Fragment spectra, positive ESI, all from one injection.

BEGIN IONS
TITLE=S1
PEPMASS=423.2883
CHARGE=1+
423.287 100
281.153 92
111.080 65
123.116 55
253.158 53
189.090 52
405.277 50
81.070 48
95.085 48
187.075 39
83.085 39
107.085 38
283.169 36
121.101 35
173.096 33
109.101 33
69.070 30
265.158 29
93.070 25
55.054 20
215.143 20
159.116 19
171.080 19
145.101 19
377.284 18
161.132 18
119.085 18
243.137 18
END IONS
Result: Best ion formula, uncertain: C28H39O3+. Confidence 0.81. tR 4.9 min.
Peak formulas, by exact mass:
  m/z 423.287 C28H39O3+ precursor
  m/z 405.277 C28H37O2+ (H2O lost)
  m/z 377.284 C27H37O+ (CH2O2 lost)
  m/z 283.169 C19H23O2+
  m/z 281.153 C19H21O2+
  m/z 265.158 C19H21O+
  m/z 253.158 C18H21O+
  m/z 243.137 C16H19O2+
  m/z 215.143 C15H19O+
  m/z 189.090 C12H13O2+
  m/z 187.075 C12H11O2+
  m/z 173.096 C12H13O+
  m/z 171.080 C12H11O+
  m/z 161.132 C12H17+
  m/z 159.116 C12H15+
  m/z 145.101 C11H13+
  m/z 123.116 C9H15+
  m/z 119.085 C9H11+
  m/z 111.080 C7H11O+
  m/z 109.101 C8H13+
  m/z 107.085 C8H11+
  m/z 95.085 C7H11+
  m/z 93.070 C7H9+
  m/z 83.085 C6H11+
  m/z 81.070 C6H9+
  m/z 69.070 C5H9+
  m/z 55.054 C4H7+

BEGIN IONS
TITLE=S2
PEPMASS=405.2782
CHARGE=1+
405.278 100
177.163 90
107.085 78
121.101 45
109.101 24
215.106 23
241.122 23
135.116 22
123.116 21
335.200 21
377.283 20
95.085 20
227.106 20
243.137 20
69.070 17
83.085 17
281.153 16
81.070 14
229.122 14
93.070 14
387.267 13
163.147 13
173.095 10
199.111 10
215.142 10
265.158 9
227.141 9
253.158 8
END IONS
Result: The ion is best explained as C28H37O2+. Co-elutes with S1, which gives this ion as a fragment: possibly formed in the source. tR 4.9 min.
Peak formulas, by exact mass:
  m/z 405.278 C28H37O2+ precursor
  m/z 387.267 C28H35O+ (H2O lost)
  m/z 377.283 C27H37O+ (CO lost)
  m/z 335.200 C23H27O2+ (C5H10 lost)
  m/z 281.153 C19H21O2+
  m/z 265.158 C19H21O+
  m/z 253.158 C18H21O+
  m/z 243.137 C16H19O2+
  m/z 241.122 C16H17O2+
  m/z 229.122 C15H17O2+
  m/z 227.106 C15H15O2+
  m/z 215.142 C15H19O+
  m/z 215.106 C14H15O2+
  m/z 199.111 C14H15O+
  m/z 177.163 C13H21+
  m/z 173.095 C12H13O+
  m/z 163.147 C12H19+
  m/z 135.116 C10H15+
  m/z 123.116 C9H15+
  m/z 109.101 C8H13+
  m/z 107.085 C8H11+
  m/z 95.085 C7H11+
  m/z 93.070 C7H9+
  m/z 83.085 C6H11+
  m/z 81.070 C6H9+
  m/z 69.070 C5H9+

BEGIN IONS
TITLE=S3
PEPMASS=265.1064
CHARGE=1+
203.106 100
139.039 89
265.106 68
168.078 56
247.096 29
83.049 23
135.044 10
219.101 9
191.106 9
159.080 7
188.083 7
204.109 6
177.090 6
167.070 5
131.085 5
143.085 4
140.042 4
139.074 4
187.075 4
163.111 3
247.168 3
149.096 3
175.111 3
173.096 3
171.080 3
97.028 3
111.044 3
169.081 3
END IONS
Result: The ion is C14H17O5+. Confidence 1.00. tR 4.8 min.
Peak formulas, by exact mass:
  m/z 265.106 C14H17O5+ precursor
  m/z 247.096 C14H15O4+ (H2O lost)
  m/z 219.101 C13H15O3+ (CH2O2 lost)
  m/z 203.106 C13H15O2+ (CH2O3 lost)
  m/z 191.106 C12H15O2+ (C2H2O3 lost)
  m/z 177.090 C11H13O2+ (C3H4O3 lost)
  m/z 168.078 C9H12O3+•
  m/z 167.070 C9H11O3+ (C5H6O2 lost)
  m/z 159.080 C11H11O+
  m/z 143.085 C11H11+
  m/z 139.039 C7H7O3+
  m/z 135.044 C8H7O2+
  m/z 131.085 C10H11+
  m/z 83.049 C5H7O+

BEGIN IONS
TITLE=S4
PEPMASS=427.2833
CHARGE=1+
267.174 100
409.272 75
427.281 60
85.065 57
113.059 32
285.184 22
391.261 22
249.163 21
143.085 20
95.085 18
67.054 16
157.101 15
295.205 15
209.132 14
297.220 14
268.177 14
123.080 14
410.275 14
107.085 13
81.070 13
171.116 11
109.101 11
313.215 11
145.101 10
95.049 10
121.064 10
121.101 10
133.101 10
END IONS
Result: The ion is C27H39O4+. Likely class: Steroids and steroid derivatives. Confidence 0.99. tR 4.9 min.
Peak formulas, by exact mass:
  m/z 427.281 C27H39O4+ precursor
  m/z 409.272 C27H37O3+ (H2O lost)
  m/z 391.261 C27H35O2+ (2 H2O lost)
  m/z 313.215 C21H29O2+
  m/z 297.220 C21H29O+
  m/z 295.205 C21H27O+
  m/z 285.184 C19H25O2+
  m/z 267.174 C19H23O+
  m/z 249.163 C19H21+
  m/z 209.132 C16H17+
  m/z 171.116 C13H15+
  m/z 157.101 C12H13+
  m/z 145.101 C11H13+
  m/z 143.085 C11H11+
  m/z 133.101 C10H13+
  m/z 123.080 C8H11O+
  m/z 121.064 C8H9O+
  m/z 113.059 C6H9O2+
  m/z 109.101 C8H13+
  m/z 107.085 C8H11+
  m/z 95.085 C7H11+
  m/z 95.049 C6H7O+
  m/z 85.065 C5H9O+
  m/z 81.070 C6H9+
  m/z 67.054 C5H7+

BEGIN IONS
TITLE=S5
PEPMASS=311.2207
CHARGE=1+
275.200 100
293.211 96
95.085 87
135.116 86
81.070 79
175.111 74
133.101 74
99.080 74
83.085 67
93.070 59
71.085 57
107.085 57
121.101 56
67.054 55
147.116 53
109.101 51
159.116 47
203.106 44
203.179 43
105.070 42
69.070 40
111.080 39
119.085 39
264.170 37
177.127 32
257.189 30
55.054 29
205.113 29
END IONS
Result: The ion is C18H31O4+. Likely class: Fatty Acyls. Confidence 1.00. tR 4.8 min.
Peak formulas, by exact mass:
  m/z 293.211 C18H29O3+ (H2O lost)
  m/z 275.200 C18H27O2+ (2 H2O lost)
  m/z 257.189 C18H25O+ (3 H2O lost)
  m/z 203.179 C15H23+
  m/z 177.127 C12H17O+
  m/z 159.116 C12H15+
  m/z 147.116 C11H15+
  m/z 135.116 C10H15+
  m/z 133.101 C10H13+
  m/z 119.085 C9H11+
  m/z 111.080 C7H11O+
  m/z 109.101 C8H13+
  m/z 107.085 C8H11+
  m/z 105.070 C8H9+
  m/z 99.080 C6H11O+
  m/z 95.085 C7H11+
  m/z 93.070 C7H9+
  m/z 83.085 C6H11+
  m/z 81.070 C6H9+
  m/z 71.085 C5H11+
  m/z 69.070 C5H9+
  m/z 67.054 C5H7+
  m/z 55.054 C4H7+

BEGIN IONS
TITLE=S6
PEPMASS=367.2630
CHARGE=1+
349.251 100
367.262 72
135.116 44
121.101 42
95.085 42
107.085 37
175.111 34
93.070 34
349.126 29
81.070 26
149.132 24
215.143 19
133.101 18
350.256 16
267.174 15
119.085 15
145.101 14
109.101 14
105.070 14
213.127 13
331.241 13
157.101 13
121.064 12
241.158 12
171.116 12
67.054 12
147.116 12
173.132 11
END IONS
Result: Best ion formula, uncertain: C25H35O2+. Confidence 0.81. tR 4.9 min.
Peak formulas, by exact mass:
  m/z 367.262 C25H35O2+ precursor
  m/z 349.251 C25H33O+ (H2O lost)
  m/z 331.241 C25H31+ (2 H2O lost)
  m/z 267.174 C19H23O+
  m/z 241.158 C17H21O+
  m/z 215.143 C15H19O+
  m/z 213.127 C15H17O+
  m/z 175.111 C12H15O+
  m/z 173.132 C13H17+
  m/z 171.116 C13H15+
  m/z 157.101 C12H13+
  m/z 149.132 C11H17+
  m/z 147.116 C11H15+
  m/z 145.101 C11H13+
  m/z 135.116 C10H15+
  m/z 133.101 C10H13+
  m/z 121.064 C8H9O+
  m/z 119.085 C9H11+
  m/z 109.101 C8H13+
  m/z 107.085 C8H11+
  m/z 105.070 C8H9+
  m/z 95.085 C7H11+
  m/z 93.070 C7H9+
  m/z 81.070 C6H9+
  m/z 67.054 C5H7+

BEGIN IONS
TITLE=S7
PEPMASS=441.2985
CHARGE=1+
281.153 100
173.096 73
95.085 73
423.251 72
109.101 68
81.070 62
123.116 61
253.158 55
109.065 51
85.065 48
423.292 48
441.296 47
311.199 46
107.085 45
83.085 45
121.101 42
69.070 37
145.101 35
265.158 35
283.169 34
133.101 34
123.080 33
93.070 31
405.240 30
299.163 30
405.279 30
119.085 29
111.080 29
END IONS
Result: The ion is C28H41O4+. Confidence 0.97. tR 4.9 min.
Peak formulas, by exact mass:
  m/z 441.296 C28H41O4+ precursor
  m/z 405.279 C28H37O2+ (2 H2O lost)
  m/z 311.199 C21H27O2+
  m/z 299.163 C19H23O3+
  m/z 283.169 C19H23O2+
  m/z 281.153 C19H21O2+
  m/z 265.158 C19H21O+
  m/z 253.158 C18H21O+
  m/z 173.096 C12H13O+
  m/z 145.101 C11H13+
  m/z 133.101 C10H13+
  m/z 123.116 C9H15+
  m/z 123.080 C8H11O+
  m/z 119.085 C9H11+
  m/z 111.080 C7H11O+
  m/z 109.101 C8H13+
  m/z 109.065 C7H9O+
  m/z 107.085 C8H11+
  m/z 95.085 C7H11+
  m/z 93.070 C7H9+
  m/z 85.065 C5H9O+
  m/z 83.085 C6H11+
  m/z 81.070 C6H9+
  m/z 69.070 C5H9+

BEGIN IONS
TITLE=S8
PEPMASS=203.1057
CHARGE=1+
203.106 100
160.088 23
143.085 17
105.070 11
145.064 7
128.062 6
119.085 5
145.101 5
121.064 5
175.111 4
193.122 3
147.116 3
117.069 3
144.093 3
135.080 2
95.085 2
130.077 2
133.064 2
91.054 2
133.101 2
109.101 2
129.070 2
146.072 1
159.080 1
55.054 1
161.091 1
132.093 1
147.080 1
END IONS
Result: The ion is C13H15O2+. Confidence 0.98. tR 4.7 min.
Peak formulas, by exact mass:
  m/z 203.106 C13H15O2+ precursor
  m/z 175.111 C12H15O+ (CO lost)
  m/z 160.088 C11H12O+•
  m/z 159.080 C11H11O+ (C2H4O lost)
  m/z 147.116 C11H15+ (C2O2 lost)
  m/z 147.080 C10H11O+ (C3H4O lost)
  m/z 145.101 C11H13+ (C2H2O2 lost)
  m/z 145.064 C10H9O+ (C3H6O lost)
  m/z 144.093 C11H12+•
  m/z 143.085 C11H11+ (C2H4O2 lost)
  m/z 135.080 C9H11O+ (C4H4O lost)
  m/z 133.101 C10H13+ (C3H2O2 lost)
  m/z 133.064 C9H9O+ (C4H6O lost)
  m/z 129.070 C10H9+ (C3H6O2 lost)
  m/z 128.062 C10H8+•
  m/z 121.064 C8H9O+ (C5H6O lost)
  m/z 119.085 C9H11+ (C4H4O2 lost)
  m/z 117.069 C9H9+ (C4H6O2 lost)
  m/z 105.070 C8H9+ (C5H6O2 lost)
  m/z 95.085 C7H11+
  m/z 91.054 C7H7+
  m/z 55.054 C4H7+

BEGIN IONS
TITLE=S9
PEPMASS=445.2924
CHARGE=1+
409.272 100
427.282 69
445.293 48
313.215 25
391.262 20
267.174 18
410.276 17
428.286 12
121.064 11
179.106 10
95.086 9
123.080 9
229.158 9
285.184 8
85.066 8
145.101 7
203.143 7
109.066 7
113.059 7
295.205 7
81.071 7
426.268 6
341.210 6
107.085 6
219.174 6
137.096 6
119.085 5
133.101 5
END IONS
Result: Ion C27H41O5+, likely [M+H]+ of C27H40O5; structure open. Confidence 0.90. tR 4.7 min.
Peak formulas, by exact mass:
  m/z 445.293 C27H41O5+ precursor
  m/z 427.282 C27H39O4+ (H2O lost)
  m/z 409.272 C27H37O3+ (2 H2O lost)
  m/z 391.262 C27H35O2+ (3 H2O lost)
  m/z 341.210 C22H29O3+
  m/z 313.215 C21H29O2+
  m/z 295.205 C21H27O+
  m/z 285.184 C19H25O2+
  m/z 267.174 C19H23O+
  m/z 229.158 C16H21O+
  m/z 219.174 C15H23O+
  m/z 203.143 C14H19O+
  m/z 179.106 C11H15O2+
  m/z 145.101 C11H13+
  m/z 137.096 C9H13O+
  m/z 133.101 C10H13+
  m/z 123.080 C8H11O+
  m/z 121.064 C8H9O+
  m/z 119.085 C9H11+
  m/z 113.059 C6H9O2+
  m/z 107.085 C8H11+

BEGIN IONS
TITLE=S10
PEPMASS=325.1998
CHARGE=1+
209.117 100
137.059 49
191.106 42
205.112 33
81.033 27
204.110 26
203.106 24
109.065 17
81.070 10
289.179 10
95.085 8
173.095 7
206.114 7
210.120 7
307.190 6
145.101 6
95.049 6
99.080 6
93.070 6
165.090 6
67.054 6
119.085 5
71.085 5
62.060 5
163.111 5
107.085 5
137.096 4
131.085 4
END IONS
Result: The ion is C18H29O5+. Confidence 0.93. tR 4.9 min.
Peak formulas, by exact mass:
  m/z 307.190 C18H27O4+ (H2O lost)
  m/z 289.179 C18H25O3+ (2 H2O lost)
  m/z 209.117 C12H17O3+
  m/z 191.106 C12H15O2+
  m/z 173.095 C12H13O+
  m/z 165.090 C10H13O2+
  m/z 163.111 C11H15O+
  m/z 145.101 C11H13+
  m/z 137.096 C9H13O+
  m/z 137.059 C8H9O2+
  m/z 131.085 C10H11+
  m/z 119.085 C9H11+
  m/z 109.065 C7H9O+
  m/z 107.085 C8H11+
  m/z 99.080 C6H11O+
  m/z 95.085 C7H11+
  m/z 95.049 C6H7O+
  m/z 93.070 C7H9+
  m/z 81.070 C6H9+
  m/z 81.033 C5H5O+
  m/z 71.085 C5H11+
  m/z 67.054 C5H7+

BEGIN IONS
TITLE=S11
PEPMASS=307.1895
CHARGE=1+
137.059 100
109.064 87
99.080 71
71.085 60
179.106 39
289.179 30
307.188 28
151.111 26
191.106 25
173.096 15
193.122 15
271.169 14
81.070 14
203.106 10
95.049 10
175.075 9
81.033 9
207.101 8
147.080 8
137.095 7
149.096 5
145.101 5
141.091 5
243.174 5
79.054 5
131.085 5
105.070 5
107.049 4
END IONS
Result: The ion is C18H27O4+. Confidence 1.00. tR 4.9 min.
Peak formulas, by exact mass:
  m/z 307.188 C18H27O4+ precursor
  m/z 289.179 C18H25O3+ (H2O lost)
  m/z 271.169 C18H23O2+ (2 H2O lost)
  m/z 243.174 C17H23O+ (CH2O2 + H2O lost)
  m/z 207.101 C12H15O3+
  m/z 203.106 C13H15O2+
  m/z 193.122 C12H17O2+
  m/z 191.106 C12H15O2+
  m/z 179.106 C11H15O2+
  m/z 175.075 C11H11O2+
  m/z 173.096 C12H13O+
  m/z 151.111 C10H15O+
  m/z 149.096 C10H13O+
  m/z 147.080 C10H11O+
  m/z 145.101 C11H13+
  m/z 141.091 C8H13O2+
  m/z 137.095 C9H13O+
  m/z 137.059 C8H9O2+
  m/z 131.085 C10H11+
  m/z 109.064 C7H9O+
  m/z 107.049 C7H7O+
  m/z 105.070 C8H9+
  m/z 99.080 C6H11O+
  m/z 95.049 C6H7O+
  m/z 81.070 C6H9+
  m/z 81.033 C5H5O+
  m/z 79.054 C6H7+
  m/z 71.085 C5H11+

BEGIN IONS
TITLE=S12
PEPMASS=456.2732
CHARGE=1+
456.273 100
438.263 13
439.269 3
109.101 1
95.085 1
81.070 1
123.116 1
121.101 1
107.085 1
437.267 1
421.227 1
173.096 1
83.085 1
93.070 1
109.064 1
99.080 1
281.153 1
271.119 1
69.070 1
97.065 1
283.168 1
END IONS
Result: The ion is C27H38NO5+. Confidence 0.91. tR 4.8 min.
Peak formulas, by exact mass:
  m/z 456.273 C27H38NO5+ precursor
  m/z 438.263 C27H36NO4+ (H2O lost)
  m/z 173.096 C12H13O+
  m/z 123.116 C9H15+
  m/z 109.101 C8H13+
  m/z 109.064 C7H9O+
  m/z 107.085 C8H11+
  m/z 99.080 C6H11O+
  m/z 95.085 C7H11+
  m/z 93.070 C7H9+
  m/z 83.085 C6H11+
  m/z 81.070 C6H9+

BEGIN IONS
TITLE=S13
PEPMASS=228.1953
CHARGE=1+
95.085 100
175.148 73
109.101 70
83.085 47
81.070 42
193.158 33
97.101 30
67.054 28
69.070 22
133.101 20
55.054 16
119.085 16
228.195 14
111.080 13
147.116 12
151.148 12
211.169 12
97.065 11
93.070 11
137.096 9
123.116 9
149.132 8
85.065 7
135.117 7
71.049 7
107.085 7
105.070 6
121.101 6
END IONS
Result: The ion is C13H26NO2+. Likely class: Fatty Acyls. Confidence 1.00. tR 4.9 min.
Peak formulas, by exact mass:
  m/z 228.195 C13H26NO2+ precursor
  m/z 211.169 C13H23O2+ (NH3 lost)
  m/z 193.158 C13H21O+ (H2O + NH3 lost)
  m/z 175.148 C13H19+ (2 H2O + NH3 lost)
  m/z 151.148 C11H19+ (C2H7NO2 lost)
  m/z 149.132 C11H17+ (C2H9NO2 lost)
  m/z 147.116 C11H15+ (C2H11NO2 lost)
  m/z 135.117 C10H15+ (C3H11NO2 lost)
  m/z 133.101 C10H13+ (C3H13NO2 lost)
  m/z 123.116 C9H15+
  m/z 119.085 C9H11+
  m/z 111.080 C7H11O+
  m/z 109.101 C8H13+
  m/z 107.085 C8H11+
  m/z 105.070 C8H9+
  m/z 97.101 C7H13+
  m/z 97.065 C6H9O+
  m/z 95.085 C7H11+
  m/z 93.070 C7H9+
  m/z 85.065 C5H9O+
  m/z 83.085 C6H11+
  m/z 81.070 C6H9+
  m/z 71.049 C4H7O+
  m/z 69.070 C5H9+
  m/z 67.054 C5H7+
  m/z 55.054 C4H7+

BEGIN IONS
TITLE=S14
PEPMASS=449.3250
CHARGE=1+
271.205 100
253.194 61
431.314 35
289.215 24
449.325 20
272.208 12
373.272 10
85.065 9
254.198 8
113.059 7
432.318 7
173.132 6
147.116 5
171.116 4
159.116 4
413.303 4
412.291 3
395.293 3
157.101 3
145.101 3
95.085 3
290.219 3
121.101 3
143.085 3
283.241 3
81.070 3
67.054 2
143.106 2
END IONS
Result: Ion C27H45O5+, likely [M+H]+ of C27H44O5; structure open. Confidence 0.98. tR 4.9 min.
Peak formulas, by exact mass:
  m/z 449.325 C27H45O5+ precursor
  m/z 431.314 C27H43O4+ (H2O lost)
  m/z 373.272 C24H37O3+ (C3H8O2 lost)
  m/z 289.215 C19H29O2+
  m/z 271.205 C19H27O+
  m/z 173.132 C13H17+
  m/z 171.116 C13H15+
  m/z 159.116 C12H15+
  m/z 147.116 C11H15+
  m/z 113.059 C6H9O2+
  m/z 85.065 C5H9O+

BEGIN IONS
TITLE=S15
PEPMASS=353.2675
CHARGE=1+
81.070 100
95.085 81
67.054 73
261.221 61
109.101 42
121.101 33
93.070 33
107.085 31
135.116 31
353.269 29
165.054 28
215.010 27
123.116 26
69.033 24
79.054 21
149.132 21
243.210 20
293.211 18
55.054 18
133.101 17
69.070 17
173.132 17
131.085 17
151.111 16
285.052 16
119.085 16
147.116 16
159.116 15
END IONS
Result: [M+H]+ of MG 18:3, C21H36O4. Confidence 0.92. tR 4.9 min.
Peak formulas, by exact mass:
  m/z 353.269 C21H37O4+ precursor
  m/z 293.211 C18H29O3+ (C3H8O lost)
  m/z 261.221 C18H29O+ (C3H8O3 lost)
  m/z 243.210 C18H27+
  m/z 173.132 C13H17+
  m/z 165.054 C9H9O3+
  m/z 159.116 C12H15+
  m/z 151.111 C10H15O+
  m/z 149.132 C11H17+
  m/z 147.116 C11H15+
  m/z 135.116 C10H15+
  m/z 133.101 C10H13+
  m/z 131.085 C10H11+
  m/z 123.116 C9H15+
  m/z 119.085 C9H11+
  m/z 109.101 C8H13+
  m/z 107.085 C8H11+
  m/z 95.085 C7H11+
  m/z 93.070 C7H9+
  m/z 81.070 C6H9+
  m/z 79.054 C6H7+
  m/z 69.070 C5H9+
  m/z 69.033 C4H5O+
  m/z 67.054 C5H7+
  m/z 55.054 C4H7+

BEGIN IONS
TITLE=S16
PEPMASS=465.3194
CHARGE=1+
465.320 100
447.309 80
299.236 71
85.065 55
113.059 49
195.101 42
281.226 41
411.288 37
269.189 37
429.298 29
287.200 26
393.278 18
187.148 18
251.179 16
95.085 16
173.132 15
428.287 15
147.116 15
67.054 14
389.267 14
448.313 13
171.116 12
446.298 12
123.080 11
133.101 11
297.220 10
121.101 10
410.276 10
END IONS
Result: The ion is C27H45O6+. Likely class: Steroids and steroid derivatives. Confidence 1.00. tR 4.7 min.
Peak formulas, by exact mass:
  m/z 465.320 C27H45O6+ precursor
  m/z 447.309 C27H43O5+ (H2O lost)
  m/z 429.298 C27H41O4+ (2 H2O lost)
  m/z 411.288 C27H39O3+ (3 H2O lost)
  m/z 393.278 C27H37O2+ (H8O4 lost)
  m/z 389.267 C24H37O4+ (C3H8O2 lost)
  m/z 299.236 C21H31O+
  m/z 287.200 C19H27O2+
  m/z 251.179 C19H23+
  m/z 195.101 C11H15O3+
  m/z 187.148 C14H19+
  m/z 173.132 C13H17+
  m/z 171.116 C13H15+
  m/z 147.116 C11H15+
  m/z 133.101 C10H13+
  m/z 123.080 C8H11O+
  m/z 113.059 C6H9O2+
  m/z 95.085 C7H11+
  m/z 85.065 C5H9O+
  m/z 67.054 C5H7+

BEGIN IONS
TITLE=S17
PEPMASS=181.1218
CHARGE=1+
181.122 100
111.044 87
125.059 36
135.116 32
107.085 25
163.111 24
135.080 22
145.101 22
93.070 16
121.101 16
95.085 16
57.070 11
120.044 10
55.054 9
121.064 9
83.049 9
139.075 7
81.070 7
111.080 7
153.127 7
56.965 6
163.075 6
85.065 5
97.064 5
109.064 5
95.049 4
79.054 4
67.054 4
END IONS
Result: Ion C11H17O2+, likely [M+H]+ of C11H16O2; structure open. Confidence 0.84. tR 4.8 min.
Peak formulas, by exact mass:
  m/z 181.122 C11H17O2+ precursor
  m/z 163.111 C11H15O+ (H2O lost)
  m/z 153.127 C10H17O+ (CO lost)
  m/z 145.101 C11H13+ (2 H2O lost)
  m/z 139.075 C8H11O2+ (C3H6 lost)
  m/z 135.116 C10H15+ (CH2O2 lost)
  m/z 135.080 C9H11O+ (C2H6O lost)
  m/z 125.059 C7H9O2+ (C4H8 lost)
  m/z 121.064 C8H9O+ (C3H8O lost)
  m/z 111.080 C7H11O+ (C4H6O lost)
  m/z 111.044 C6H7O2+ (C5H10 lost)
  m/z 109.064 C7H9O+ (C4H8O lost)
  m/z 107.085 C8H11+ (C3H6O2 lost)
  m/z 97.064 C6H9O+ (C5H8O lost)
  m/z 95.085 C7H11+ (C4H6O2 lost)
  m/z 95.049 C6H7O+ (C5H10O lost)
  m/z 93.070 C7H9+ (C4H8O2 lost)
  m/z 85.065 C5H9O+ (C6H8O lost)
  m/z 83.049 C5H7O+ (C6H10O lost)
  m/z 81.070 C6H9+
  m/z 79.054 C6H7+
  m/z 67.054 C5H7+
  m/z 57.070 C4H9+
  m/z 55.054 C4H7+

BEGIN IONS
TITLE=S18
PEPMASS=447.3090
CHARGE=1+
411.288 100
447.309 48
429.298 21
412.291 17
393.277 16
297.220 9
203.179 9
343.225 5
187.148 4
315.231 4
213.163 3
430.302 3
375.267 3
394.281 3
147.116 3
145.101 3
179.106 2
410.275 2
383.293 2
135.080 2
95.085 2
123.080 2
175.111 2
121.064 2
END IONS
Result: The ion is C27H43O5+. Confidence 1.00. Co-elutes with S16, which gives this ion as a fragment: possibly formed in the source. tR 4.8 min.
Peak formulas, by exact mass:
  m/z 447.309 C27H43O5+ precursor
  m/z 429.298 C27H41O4+ (H2O lost)
  m/z 411.288 C27H39O3+ (2 H2O lost)
  m/z 393.277 C27H37O2+ (3 H2O lost)
  m/z 343.225 C22H31O3+
  m/z 315.231 C21H31O2+
  m/z 297.220 C21H29O+
  m/z 203.179 C15H23+
  m/z 187.148 C14H19+

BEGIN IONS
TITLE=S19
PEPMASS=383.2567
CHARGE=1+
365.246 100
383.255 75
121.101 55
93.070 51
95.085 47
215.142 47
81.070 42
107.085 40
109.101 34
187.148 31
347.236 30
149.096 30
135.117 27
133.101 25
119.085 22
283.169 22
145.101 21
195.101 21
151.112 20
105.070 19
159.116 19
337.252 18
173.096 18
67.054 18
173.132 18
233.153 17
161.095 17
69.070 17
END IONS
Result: The ion is C25H35O3+. Confidence 1.00. tR 4.7 min.
Peak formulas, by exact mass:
  m/z 383.255 C25H35O3+ precursor
  m/z 365.246 C25H33O2+ (H2O lost)
  m/z 347.236 C25H31O+ (2 H2O lost)
  m/z 337.252 C24H33O+ (CH2O2 lost)
  m/z 283.169 C19H23O2+
  m/z 233.153 C15H21O2+
  m/z 215.142 C15H19O+
  m/z 195.101 C11H15O3+
  m/z 187.148 C14H19+
  m/z 173.132 C13H17+
  m/z 173.096 C12H13O+
  m/z 161.095 C11H13O+
  m/z 159.116 C12H15+
  m/z 151.112 C10H15O+
  m/z 149.096 C10H13O+
  m/z 145.101 C11H13+
  m/z 135.117 C10H15+
  m/z 133.101 C10H13+
  m/z 119.085 C9H11+
  m/z 109.101 C8H13+
  m/z 107.085 C8H11+
  m/z 105.070 C8H9+
  m/z 95.085 C7H11+
  m/z 93.070 C7H9+
  m/z 81.070 C6H9+
  m/z 69.070 C5H9+
  m/z 67.054 C5H7+

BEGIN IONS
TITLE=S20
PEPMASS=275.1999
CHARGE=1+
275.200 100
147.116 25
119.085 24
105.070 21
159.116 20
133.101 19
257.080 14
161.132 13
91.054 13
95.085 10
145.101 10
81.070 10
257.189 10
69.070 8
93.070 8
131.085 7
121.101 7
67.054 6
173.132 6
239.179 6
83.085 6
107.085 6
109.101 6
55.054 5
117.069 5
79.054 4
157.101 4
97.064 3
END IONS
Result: The ion is C18H27O2+. Likely class: Fatty Acyls. May be an in-source fragment. Confidence 1.00. tR 4.9 min.
Peak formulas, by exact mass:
  m/z 275.200 C18H27O2+ precursor
  m/z 257.189 C18H25O+ (H2O lost)
  m/z 239.179 C18H23+ (2 H2O lost)
  m/z 173.132 C13H17+
  m/z 161.132 C12H17+
  m/z 159.116 C12H15+
  m/z 157.101 C12H13+
  m/z 147.116 C11H15+
  m/z 145.101 C11H13+
  m/z 133.101 C10H13+
  m/z 131.085 C10H11+
  m/z 119.085 C9H11+
  m/z 117.069 C9H9+
  m/z 109.101 C8H13+
  m/z 107.085 C8H11+
  m/z 105.070 C8H9+
  m/z 97.064 C6H9O+
  m/z 95.085 C7H11+
  m/z 93.070 C7H9+
  m/z 91.054 C7H7+
  m/z 83.085 C6H11+
  m/z 81.070 C6H9+
  m/z 79.054 C6H7+
  m/z 69.070 C5H9+
  m/z 67.054 C5H7+
  m/z 55.054 C4H7+

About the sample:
Species: Alternaria
Mass spectrometer: Q Exactive
Extract: ethyl acetate
Time: 3 weeks
Method: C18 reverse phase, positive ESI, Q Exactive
Material: fungal culture extract
Data set: Chemical and Genetic Fungal Diversity
Accession: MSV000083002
